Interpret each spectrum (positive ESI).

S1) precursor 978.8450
595.516 | 270; 603.563 | 21; 623.546 | 95; 631.680 | 38; 651.651 | 23; 653.645 | 22; 655.710 | 67 = C47H91+; 657.589 | 246; 659.631 | 96 = C44H83O3+; 669.619 | 29; 679.591 | 28; 681.571 | 71; 683.632 | 325 = C46H83O3+; 685.657 | 60; 943.883 | 85; 961.817 | 999 = C63H109O6+; 962.580 | 30
Result: Composition C63H112NO6+; not identified further. Confidence 1.00. Elutes at 28.3 min.

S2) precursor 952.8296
91.054 | 66 = C7H7+; 93.069 | 143 = C7H9+; 95.085 | 329 = C7H11+; 97.101 | 114 = C7H13+; 105.069 | 88 = C8H9+; 107.085 | 136 = C8H11+; 109.101 | 256 = C8H13+; 111.116 | 57 = C8H15+; 119.085 | 108 = C9H11+; 121.101 | 245 = C9H13+; 123.116 | 148 = C9H15+; 131.085 | 81 = C10H11+; 133.101 | 140 = C10H13+; 135.116 | 225 = C10H15+; 137.132 | 72 = C10H17+; 145.101 | 67 = C11H13+; 147.117 | 109 = C11H15+; 149.132 | 172 = C11H17+; 159.116 | 69 = C12H15+; 161.132 | 104 = C12H17+; 163.148 | 89 = C12H19+; 173.132 | 80 = C13H17+; 175.148 | 64 = C13H19+; 187.148 | 52 = C14H19+; 203.179 | 60 = C15H23+; 261.221 | 267 = C18H29O+; 263.237 | 127 = C18H31O+; 317.246 | 62 = C21H33O2+; 321.314 | 150 = C22H41O+; 395.351 | 70 = C25H47O3+; 595.471 | 127 = C39H63O4+; 597.486 | 679 = C39H65O4+; 631.563 | 99 = C41H75O4+; 653.550 | 85 = C43H73O4+; 655.564 | 586 = C43H75O4+; 657.580 | 999 = C43H77O4+
Result: Level 3: TG 58:6 | C61H106O6 | [M+NH4]+. Elutes at 28.2 min.

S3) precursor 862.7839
95.085 | 347 = C7H11+; 97.101 | 154 = C7H13+; 109.101 | 295 = C8H13+; 111.117 | 116 = C8H15+; 121.101 | 163 = C9H13+; 123.117 | 138 = C9H15+; 135.117 | 155 = C10H15+; 137.132 | 113 = C10H17+; 149.132 | 113 = C11H17+; 151.075 | 44 = C9H11O2+; 163.147 | 67 = C12H19+; 233.225 | 56 = C17H29+; 237.220 | 47 = C16H29O+; 239.237 | 82 = C16H31O+; 247.241 | 70 = C18H31+; 251.236 | 85 = C17H31O+; 263.235 | 53; 265.252 | 184 = C18H33O+; 313.272 | 139 = C19H37O3+; 325.271 | 45; 327.290 | 91 = C20H39O3+; 339.288 | 83 = C21H39O3+; 549.486 | 274 = C35H65O4+; 551.502 | 42 = C35H67O4+; 561.485 | 144 = C36H65O4+; 563.502 | 999 = C36H67O4+; 565.518 | 317 = C36H69O4+; 575.502 | 473 = C37H67O4+; 577.518 | 860 = C37H69O4+; 578.588 | 45 = C38H76NO2+; 589.518 | 784 = C38H69O4+; 591.534 | 370 = C38H71O4+; 603.534 | 326 = C39H71O4+; 605.550 | 72 = C39H73O4+; 617.538 | 47; 862.781 | 63 = C54H104NO6+ precursor
Result: Level 3: TG 51:2 | C54H100O6 | [M+NH4]+. Elutes at 28.3 min.

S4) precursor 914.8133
93.069 | 106 = C7H9+; 95.085 | 426 = C7H11+; 97.101 | 212 = C7H13+; 107.085 | 111 = C8H11+; 109.101 | 332 = C8H13+; 111.116 | 116 = C8H15+; 121.101 | 284 = C9H13+; 123.116 | 218 = C9H15+; 133.101 | 78 = C10H13+; 135.117 | 243 = C10H15+; 137.132 | 112 = C10H17+; 147.117 | 65 = C11H15+; 149.132 | 140 = C11H17+; 161.132 | 80 = C12H17+; 163.148 | 102 = C12H19+; 175.147 | 68 = C13H19+; 245.225 | 77 = C18H29+; 247.242 | 65 = C18H31+; 263.236 | 117 = C18H31O+; 265.252 | 229 = C18H33O+; 279.268 | 113 = C19H35O+; 327.288 | 92 = C20H39O3+; 339.288 | 260 = C21H39O3+; 353.304 | 137 = C22H41O3+; 367.321 | 68 = C23H43O3+; 587.502 | 145 = C38H67O4+; 589.519 | 186 = C38H69O4+; 591.534 | 166 = C38H71O4+; 601.517 | 588 = C39H69O4+; 603.533 | 366 = C39H71O4+; 615.533 | 974 = C40H71O4+; 617.549 | 999 = C40H73O4+; 619.565 | 95 = C40H75O4+; 627.533 | 176 = C41H71O4+; 629.549 | 205 = C41H73O4+; 631.563 | 115 = C41H75O4+
Result: Lipid: TG 55:4 (C58H104O6, [M+NH4]+). Elutes at 28.2 min.

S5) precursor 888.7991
93.069 | 34; 95.085 | 225 = C7H11+; 97.101 | 121 = C7H13+; 107.085 | 40 = C8H11+; 109.101 | 170 = C8H13+; 111.116 | 63 = C8H15+; 121.101 | 138 = C9H13+; 123.117 | 121 = C9H15+; 135.117 | 158 = C10H15+; 137.132 | 64 = C10H17+; 149.132 | 82 = C11H17+; 151.148 | 39; 161.132 | 32; 163.148 | 48 = C12H19+; 233.226 | 35; 245.226 | 44 = C18H29+; 247.241 | 62 = C18H31+; 251.237 | 73 = C17H31O+; 263.236 | 55 = C18H31O+; 265.252 | 193 = C18H33O+; 313.274 | 32; 327.289 | 105 = C20H39O3+; 339.288 | 155 = C21H39O3+; 353.305 | 35; 561.487 | 36; 563.501 | 37; 575.503 | 204 = C37H67O4+; 577.520 | 63 = C37H69O4+; 587.505 | 37; 589.518 | 999 = C38H69O4+; 591.534 | 574 = C38H71O4+; 601.518 | 283 = C39H69O4+; 603.533 | 453 = C39H71O4+; 605.550 | 49 = C39H73O4+; 615.534 | 100 = C40H71O4+; 617.549 | 99 = C40H73O4+
Result: Lipid: TG 53:3 (C56H102O6, [M+NH4]+). Sum composition; the individual chains are not resolved. Elutes at 28.2 min.

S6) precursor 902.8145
95.085 | 90 = C7H11+; 97.101 | 44 = C7H13+; 109.101 | 72 = C8H13+; 111.116 | 28; 121.101 | 69 = C9H13+; 123.116 | 37; 135.117 | 74 = C10H15+; 149.132 | 37; 163.148 | 24; 247.242 | 50 = C18H31+; 263.236 | 23; 265.252 | 162 = C18H33O+; 339.289 | 50 = C21H39O3+; 601.518 | 138 = C39H69O4+; 603.533 | 999 = C39H71O4+; 605.549 | 161 = C39H73O4+; 629.548 | 22
Result: triacylglycerol; TG 54:3; C57H104O6; [M+NH4]+. Elutes at 28.6 min.

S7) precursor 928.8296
93.069 | 144 = C7H9+; 95.085 | 398 = C7H11+; 97.101 | 182 = C7H13+; 107.085 | 103 = C8H11+; 109.101 | 322 = C8H13+; 111.116 | 109 = C8H15+; 119.085 | 65 = C9H11+; 121.101 | 228 = C9H13+; 123.116 | 221 = C9H15+; 133.101 | 82 = C10H13+; 135.117 | 239 = C10H15+; 137.132 | 105 = C10H17+; 147.116 | 104 = C11H15+; 149.132 | 161 = C11H17+; 151.148 | 57 = C11H19+; 161.132 | 89 = C12H17+; 163.148 | 83 = C12H19+; 173.132 | 57 = C13H17+; 239.237 | 80 = C16H31O+; 261.221 | 339 = C18H29O+; 263.236 | 114 = C18H31O+; 265.252 | 86 = C18H33O+; 313.274 | 58 = C19H37O3+; 317.246 | 75 = C21H33O2+; 321.314 | 177 = C22H41O+; 339.288 | 67 = C21H39O3+; 367.320 | 63 = C23H43O3+; 573.486 | 868 = C37H65O4+; 599.502 | 375 = C39H67O4+; 601.517 | 260 = C39H69O4+; 603.532 | 81 = C39H71O4+; 627.532 | 76 = C41H71O4+; 629.549 | 378 = C41H73O4+; 631.564 | 776 = C41H75O4+; 633.580 | 999 = C41H77O4+; 655.564 | 801 = C43H75O4+
Result: [M+NH4]+ of TG 56:4, C59H106O6 (rule-based lipid annotation). Elutes at 28.6 min.

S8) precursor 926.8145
91.054 | 170 = C7H7+; 93.069 | 197 = C7H9+; 95.085 | 531 = C7H11+; 97.101 | 228 = C7H13+; 105.069 | 212 = C8H9+; 107.085 | 144 = C8H11+; 109.101 | 377 = C8H13+; 111.116 | 125 = C8H15+; 119.085 | 306 = C9H11+; 121.101 | 371 = C9H13+; 123.116 | 241 = C9H15+; 131.085 | 143 = C10H11+; 133.101 | 284 = C10H13+; 135.116 | 257 = C10H15+; 137.132 | 124 = C10H17+; 147.117 | 181 = C11H15+; 149.132 | 146 = C11H17+; 161.132 | 167 = C12H17+; 175.148 | 155 = C13H19+; 203.179 | 432 = C15H23+; 269.226 | 190 = C20H29+; 313.273 | 151 = C19H37O3+; 339.289 | 227 = C21H39O3+; 341.304 | 179 = C21H41O3+; 353.304 | 141 = C22H41O3+; 367.320 | 339 = C23H43O3+; 579.533 | 181 = C37H71O4+; 597.486 | 152 = C39H65O4+; 599.502 | 209 = C39H67O4+; 603.533 | 183 = C39H71O4+; 605.549 | 999 = C39H73O4+; 625.518 | 127 = C41H69O4+; 627.533 | 281 = C41H71O4+; 629.549 | 530 = C41H73O4+; 631.564 | 349 = C41H75O4+; 653.548 | 121 = C43H73O4+
Result: Lipid: TG 56:5 (C59H104O6, [M+NH4]+). Elutes at 28.3 min.

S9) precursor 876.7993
95.085 | 81 = C7H11+; 97.101 | 58 = C7H13+; 109.101 | 69 = C8H13+; 111.117 | 31; 121.101 | 57 = C9H13+; 123.116 | 32; 135.116 | 57 = C10H15+; 149.132 | 27; 239.236 | 40 = C16H31O+; 247.241 | 52 = C18H31+; 265.252 | 156 = C18H33O+; 313.272 | 24; 339.289 | 31; 577.518 | 999 = C37H69O4+; 603.533 | 473 = C39H71O4+
Result: Level 3: TG 52:2 | C55H102O6 | [M+NH4]+. Elutes at 28.4 min.

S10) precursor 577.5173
93.069 | 75 = C7H9+; 95.085 | 716 = C7H11+; 96.089 | 16; 97.064 | 20; 97.101 | 321 = C7H13+; 99.080 | 22; 107.085 | 87 = C8H11+; 109.101 | 519 = C8H13+; 111.080 | 27; 111.116 | 162 = C8H15+; 121.101 | 291 = C9H13+; 123.116 | 242 = C9H15+; 125.132 | 41 = C9H17+; 135.117 | 312 = C10H15+; 137.132 | 127 = C10H17+; 139.112 | 37 = C9H15O+; 149.132 | 141 = C11H17+; 151.148 | 82 = C11H19+; 153.127 | 34 = C10H17O+; 163.148 | 64 = C12H19+; 165.163 | 68 = C12H21+; 167.143 | 15; 177.164 | 24; 179.179 | 21; 191.180 | 18; 205.194 | 15; 221.226 | 36 = C16H29+; 239.237 | 171 = C16H31O+; 247.241 | 121 = C18H31+; 265.252 | 238 = C18H33O+; 313.274 | 24; 577.517 | 999 = C37H69O4+ precursor
Result: Composition C37H69O4+; not identified further. Class: Glycerolipids. Confidence 1.00. Elutes at 28.4 min.

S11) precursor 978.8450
91.054 | 114 = C7H7+; 93.069 | 203 = C7H9+; 95.085 | 355 = C7H11+; 97.101 | 126 = C7H13+; 105.069 | 124 = C8H9+; 107.085 | 190 = C8H11+; 109.101 | 279 = C8H13+; 117.069 | 69 = C9H9+; 119.085 | 170 = C9H11+; 121.101 | 320 = C9H13+; 123.117 | 146 = C9H15+; 131.085 | 123 = C10H11+; 133.101 | 168 = C10H13+; 135.117 | 286 = C10H15+; 145.101 | 112 = C11H13+; 147.117 | 123 = C11H15+; 149.132 | 168 = C11H17+; 159.116 | 106 = C12H15+; 161.132 | 122 = C12H17+; 163.148 | 95 = C12H19+; 173.132 | 99 = C13H17+; 175.148 | 68 = C13H19+; 187.148 | 63 = C14H19+; 203.179 | 100 = C15H23+; 243.210 | 75 = C18H27+; 261.221 | 308 = C18H29O+; 321.314 | 61 = C22H41O+; 335.258 | 70 = C21H35O3+; 349.346 | 148 = C24H45O+; 423.383 | 63 = C27H51O3+; 595.471 | 491 = C39H63O4+; 623.502 | 146 = C41H67O4+; 655.563 | 128 = C43H75O4+; 657.580 | 216 = C43H77O4+; 659.595 | 74 = C43H79O4+; 683.596 | 999 = C45H79O4+
Result: triacylglycerol; TG 60:7; C63H108O6; [M+NH4]+. Elutes at 28.3 min.

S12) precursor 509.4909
95.085 | 224 = C7H11+; 97.101 | 165 = C7H13+; 99.116 | 78 = C7H15+; 100.100 | 19; 109.101 | 138 = C8H13+; 111.116 | 124 = C8H15+; 123.116 | 144 = C9H15+; 125.132 | 47 = C9H17+; 127.147 | 42 = C9H19+; 137.132 | 98 = C10H17+; 151.148 | 32 = C11H19+; 155.178 | 30 = C11H23+; 215.848 | 21; 225.221 | 54 = C15H29O+; 243.231 | 47 = C15H31O2+; 276.889 | 26; 283.263 | 160 = C18H35O2+; 315.153 | 19; 394.194 | 23; 509.493 | 999 = C33H65O3+ precursor
Result: Best ion formula, uncertain: C33H65O3+. Confidence 0.66. Elutes at 28.2 min.

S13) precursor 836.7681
95.085 | 185 = C7H11+; 97.101 | 96 = C7H13+; 109.101 | 185 = C8H13+; 111.116 | 70 = C8H15+; 121.101 | 62 = C9H13+; 123.116 | 117 = C9H15+; 135.116 | 69 = C10H15+; 137.132 | 70 = C10H17+; 149.132 | 30; 151.148 | 34; 219.210 | 22; 225.222 | 24; 237.221 | 62 = C16H29O+; 239.236 | 83 = C16H31O+; 251.236 | 26; 253.251 | 21; 265.252 | 60 = C18H33O+; 313.274 | 27; 327.288 | 25; 523.471 | 45 = C33H63O4+; 535.470 | 93 = C34H63O4+; 537.487 | 327 = C34H65O4+; 549.486 | 611 = C35H65O4+; 551.502 | 267 = C35H67O4+; 563.502 | 999 = C36H67O4+; 565.518 | 474 = C36H69O4+; 577.518 | 452 = C37H69O4+; 579.535 | 34; 591.535 | 78 = C38H71O4+
Result: triacylglycerol; TG 49:1; C52H98O6; [M+NH4]+. Elutes at 28.1 min.

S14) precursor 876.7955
93.069 | 25; 95.085 | 238 = C7H11+; 97.101 | 139 = C7H13+; 107.085 | 30; 109.101 | 195 = C8H13+; 111.116 | 83 = C8H15+; 121.101 | 104 = C9H13+; 123.116 | 109 = C9H15+; 135.116 | 102 = C10H15+; 137.132 | 77 = C10H17+; 149.132 | 53 = C11H17+; 151.148 | 45 = C11H19+; 163.148 | 37; 165.163 | 34; 247.241 | 39; 251.237 | 63 = C17H31O+; 263.236 | 34; 265.252 | 160 = C18H33O+; 279.268 | 29; 327.288 | 34; 339.288 | 28; 549.490 | 42; 551.503 | 26; 561.487 | 38; 563.502 | 200 = C36H67O4+; 575.502 | 165 = C37H67O4+; 576.506 | 75; 577.517 | 999 = C37H69O4+; 578.522 | 60; 579.530 | 205 = C37H71O4+; 589.518 | 595 = C38H69O4+; 591.534 | 492 = C38H71O4+; 602.521 | 61; 603.531 | 326 = C39H71O4+; 605.548 | 186 = C39H73O4+; 617.548 | 124 = C40H73O4+
Result: Lipid: TG 52:2 (C55H102O6, [M+NH4]+). Sum composition; the individual chains are not resolved. Elutes at 28.2 min.

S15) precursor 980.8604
91.054 | 73 = C7H7+; 93.069 | 172 = C7H9+; 95.085 | 452 = C7H11+; 97.101 | 151 = C7H13+; 105.069 | 90 = C8H9+; 107.085 | 161 = C8H11+; 109.101 | 338 = C8H13+; 111.116 | 88 = C8H15+; 119.085 | 109 = C9H11+; 121.101 | 339 = C9H13+; 123.116 | 210 = C9H15+; 131.085 | 77 = C10H11+; 133.101 | 144 = C10H13+; 135.116 | 291 = C10H15+; 137.132 | 108 = C10H17+; 145.101 | 74 = C11H13+; 147.117 | 125 = C11H15+; 149.132 | 178 = C11H17+; 159.116 | 82 = C12H15+; 161.132 | 132 = C12H17+; 163.148 | 110 = C12H19+; 173.132 | 69 = C13H17+; 175.148 | 96 = C13H19+; 261.221 | 313 = C18H29O+; 263.236 | 146 = C18H31O+; 291.268 | 100 = C20H35O+; 317.247 | 79 = C21H33O2+; 321.314 | 151 = C22H41O+; 349.345 | 135 = C24H45O+; 597.486 | 500 = C39H65O4+; 599.502 | 119 = C39H67O4+; 625.517 | 687 = C41H69O4+; 655.564 | 577 = C43H75O4+; 657.580 | 164 = C43H77O4+; 683.596 | 693 = C45H79O4+; 685.611 | 999 = C45H81O4+
Result: Level 3: TG 60:6 | C63H110O6 | [M+NH4]+. Elutes at 28.6 min.

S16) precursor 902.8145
601.607 | 160; 603.606 | 999 = C41H79O2+; 604.281 | 29; 605.603 | 146; 629.644 | 27; 867.874 | 21; 885.876 | 200
Result: Best ion formula, uncertain: C57H108NO6+. Elutes at 28.6 min.

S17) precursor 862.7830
95.085 | 182 = C7H11+; 97.101 | 97 = C7H13+; 109.101 | 153 = C8H13+; 111.116 | 54 = C8H15+; 121.101 | 89 = C9H13+; 123.116 | 102 = C9H15+; 135.116 | 102 = C10H15+; 137.132 | 56 = C10H17+; 149.132 | 61 = C11H17+; 151.148 | 36; 163.148 | 24; 165.164 | 22; 225.220 | 23; 233.225 | 26; 237.221 | 27; 239.236 | 50 = C16H31O+; 247.241 | 42 = C18H31+; 251.236 | 70 = C17H31O+; 265.251 | 141 = C18H33O+; 313.272 | 27; 325.272 | 22; 327.288 | 35; 339.288 | 35; 549.486 | 111 = C35H65O4+; 561.487 | 87 = C36H65O4+; 563.502 | 999 = C36H67O4+; 565.516 | 127 = C36H69O4+; 575.501 | 302 = C37H67O4+; 577.517 | 494 = C37H69O4+; 589.518 | 404 = C38H69O4+; 591.533 | 256 = C38H71O4+; 603.533 | 288 = C39H71O4+; 617.546 | 23
Result: triacylglycerol; TG 51:2; C54H100O6; [M+NH4]+. Elutes at 28.2 min.

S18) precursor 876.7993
95.085 | 97 = C7H11+; 97.101 | 50 = C7H13+; 109.101 | 71 = C8H13+; 111.116 | 27; 121.101 | 56 = C9H13+; 123.117 | 45 = C9H15+; 135.116 | 53 = C10H15+; 137.132 | 22; 149.132 | 29; 239.237 | 54 = C16H31O+; 247.242 | 49 = C18H31+; 265.252 | 143 = C18H33O+; 339.288 | 27; 575.504 | 85 = C37H67O4+; 577.518 | 999 = C37H69O4+; 579.532 | 73 = C37H71O4+; 603.533 | 519 = C39H71O4+
Result: Level 3: TG 52:2 | C55H102O6 | [M+NH4]+. Elutes at 28.5 min.

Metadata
Source given for the study: soil microbial community
Mass spectrometer: LTQ Orbitrap Velos Pro
Study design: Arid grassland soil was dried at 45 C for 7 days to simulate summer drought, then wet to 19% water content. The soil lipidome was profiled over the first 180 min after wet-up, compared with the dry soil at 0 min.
Time: 10 min after wet-up
Material: arid grassland soil
Treatment: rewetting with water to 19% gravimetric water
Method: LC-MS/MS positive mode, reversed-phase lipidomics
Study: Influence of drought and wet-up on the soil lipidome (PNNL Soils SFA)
